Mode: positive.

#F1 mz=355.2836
Mid, 5 to 25%: 355.2823 [C21H39O4+ precursor]; 338.2754; 264.2392; 246.2290; 165.1634 [C12H21+]; 161.1316 [C12H17+]; 123.1161 [C9H15+]; 121.1004 [C9H13+]; 109.1002 [C8H13+]; 95.0847 [C7H11+]; 81.0698 [C6H9+] | High, over 25%: 337.2721 [C21H37O3+ loss of H2O]; 263.2354 [C18H31O+ loss of C3H8O3]; 245.2249 [C18H29+]
Call: C21H38O4, seen as [M+H]+: MG 18:2. The chain is known only by its carbons and double bonds. (monoacylglycerol). It comes off at 8.7 min.

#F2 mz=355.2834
Mid, 5 to 25%: 264.2364; 246.2275; 175.1458; 147.1169 [C11H15+]; 137.1334; 135.1149; 123.1155 [C9H15+]; 109.0985; 95.0859 [C7H11+]; 81.0694 [C6H9+] | High, over 25%: 355.2811 [C21H39O4+ precursor]; 337.2733 [C21H37O3+ loss of H2O]; 263.2360 [C18H31O+ loss of C3H8O3]; 245.2256 [C18H29+]
Call: [M+H]+ of MG 18:2, C21H38O4; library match, given at the level the spectrum supports. Class: monoacylglycerol. It comes off at 8.7 min.

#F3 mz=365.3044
Low, up to 5%: 124.0476 | Mid, 5 to 25%: 348.2959; 319.2278 | High, over 25%: 365.3042 [C23H41O3+ precursor]; 347.2938 [C23H39O2+ loss of H2O]; 123.0430 [C7H7O2+]
Call: Ion C23H41O3+, likely [M+H]+ of C23H40O3; structure open. It comes off at 8.5 min.
Ranked candidates for C23H40O3 [M+H]+: 5-[(2R)-2-hydroxyheptadecyl]benzene-1,3-diol, CCCCCCCCCCCCCCCC(O)Cc1cc(O)cc(O)c1, p=0.04 | Hansfordiol A, CC(O)CCCCCCCCCCCCCCCc1cc(O)cc(O)c1, p=0.03 | Hansfordiol C, CCC(O)CCCCCCCCCCCCCCc1cc(O)cc(O)c1, p=0.03 | something else, p=0.90

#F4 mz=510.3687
Low, up to 5%: 243.2081 [C18H27+]; 217.1977; 189.1657 | Mid, 5 to 25%: 370.3551; 366.3253; 177.1615; 163.1486; 161.1317 [C12H17+]; 149.1310 [C11H17+]; 147.1165 [C11H15+]; 121.1009 [C9H13+] | High, over 25%: 369.3497 [C27H45+]; 365.3167; 142.0257 [C2H9NO4P+]
Call: [M+H]+ of C29H52NO4P; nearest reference O=P(O)(OCCN)OC1CCC2(C)C(=CCC3C2CCC2(C)C(C(C)CCCC(C)C)CCC32)C1, or a close isomer. It comes off at 9.1 min.

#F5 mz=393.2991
Low, up to 5%: 391.3730; 329.2537; 321.3931; 95.0838 | Mid, 5 to 25%: 391.2816; 377.3004; 347.2905 [C23H39O2+ loss of CH2O2]; 124.0481; 83.0865 | High, over 25%: 393.3007 [C24H41O4+ precursor]; 376.2934; 375.2876 [C24H39O3+ loss of H2O]; 123.0436 [C7H7O2+]
Call: Ion C24H41O4+, likely [M+H]+ of C24H40O4; structure open. It comes off at 8.6 min.

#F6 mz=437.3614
Mid, 5 to 25%: 437.3593 [C27H49O4+ precursor]; 420.3554; 419.2901; 402.3404; 313.2718 [C19H37O3+]; 185.1305 [C14H17+]; 163.0749 [C10H11O2+]; 149.0582 [C9H9O2+]; 137.0603; 135.1139; 121.0980 | High, over 25%: 419.3515 [C27H47O3+ loss of H2O]; 401.3401 [C27H45O2+ loss of 2 H2O]; 123.0429 [C7H7O2+]
Call: Ion C27H49O4+, likely [M+H]+ of C27H48O4; structure open. It comes off at 8.7 min.

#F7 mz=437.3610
Mid, 5 to 25%: 435.3431; 420.3516; 419.3082; 402.3449 [C27H46O2+•]; 313.2737 [C19H37O3+]; 175.1454; 163.0731; 149.0586 [C9H9O2+]; 137.0591 [C8H9O2+]; 135.1171 [C10H15+]; 131.0832 | High, over 25%: 419.3516 [C27H47O3+ loss of H2O]; 401.3385 [C27H45O2+ loss of 2 H2O]; 123.0432 [C7H7O2+]
Call: Ion C27H49O4+, likely [M+H]+ of C27H48O4; structure open. It comes off at 8.7 min.

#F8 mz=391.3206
Mid, 5 to 25%: 374.3147 [C25H42O2+•]; 374.2518; 373.2601; 317.2446 [C21H33O2+ loss of C4H10O]; 177.0885; 157.1037; 149.0618; 137.0611; 131.0865; 109.1040 | High, over 25%: 391.3178 [C25H43O3+ precursor]; 373.3079 [C25H41O2+ loss of H2O]; 163.0741 [C10H11O2+]; 123.0427 [C7H7O2+]
Call: The ion is C25H43O3+. It comes off at 8.8 min.

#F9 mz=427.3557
Mid, 5 to 25%: 425.3399; 410.3450; 178.1682; 161.1323 [C12H17+]; 159.1155 [C12H15+]; 149.1297; 135.1179; 109.1017 | High, over 25%: 427.3548 [C29H47O2+ precursor]; 409.3466 [C29H45O+ loss of H2O]; 203.1785 [C15H23+]; 191.1774 [C14H23+]; 189.1627 [C14H21+]; 177.1627 [C13H21+]
Call: The ion is C29H47O2+. It comes off at 8.6 min.

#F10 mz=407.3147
Low, up to 5%: 183.0399 | Mid, 5 to 25%: 390.3070; 361.3087 [C24H41O2+ loss of CH2O2] | High, over 25%: 407.3140 [C25H43O4+ precursor]; 389.3033 [C25H41O3+ loss of H2O]; 123.0436 [C7H7O2+]
Call: Ion C25H43O4+, likely [M+H]+ of C25H42O4; structure open. It comes off at 9.0 min.
Ranked candidates for C25H42O4 [M+H]+: O=C(O)CCCCCCCCCCCCCCCCCCc1cc(O)cc(O)c1 (in silico), p=0.10 | something else, p=0.90

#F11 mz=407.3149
Low, up to 5%: 165.0895 [C10H13O2+]; 149.0558 | Mid, 5 to 25%: 405.3038; 390.3126 [C25H42O3+•]; 361.3118; 217.1579 [C15H21O+]; 203.1421 [C14H19O+]; 183.0423; 137.0611; 124.0484; 95.0859 [C7H11+] | High, over 25%: 407.3145 [C25H43O4+ precursor]; 389.3024 [C25H41O3+ loss of H2O]; 123.0431 [C7H7O2+]
Call: Ion C25H43O4+, likely [M+H]+ of C25H42O4; structure open. It comes off at 9.0 min.
Ranked candidates for C25H42O4 [M+H]+: O=C(O)CCCCCCCCCCCCCCCCCCc1cc(O)cc(O)c1 (in silico), p=0.10 | something else, p=0.90

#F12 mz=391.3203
Mid, 5 to 25%: 389.3064; 375.3114; 374.3083; 362.7189; 317.2601; 165.0867; 149.0583 [C9H9O2+]; 140.9828; 81.0683 | High, over 25%: 391.3181 [C25H43O3+ precursor]; 373.3081 [C25H41O2+ loss of H2O]; 163.0735 [C10H11O2+]; 137.0599 [C8H9O2+]; 123.0431 [C7H7O2+]
Call: The ion is C25H43O3+. It comes off at 9.0 min.

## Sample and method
Sample origin: Mus musculus
Mass spectrometer: Bruker impact HD (Q-TOF)
Preparation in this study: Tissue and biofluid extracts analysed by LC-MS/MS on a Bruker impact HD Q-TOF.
Material: feces
Treatment: poly(I:C) (maternal immune stimulation)
Time: embryonic day 17.5
Project: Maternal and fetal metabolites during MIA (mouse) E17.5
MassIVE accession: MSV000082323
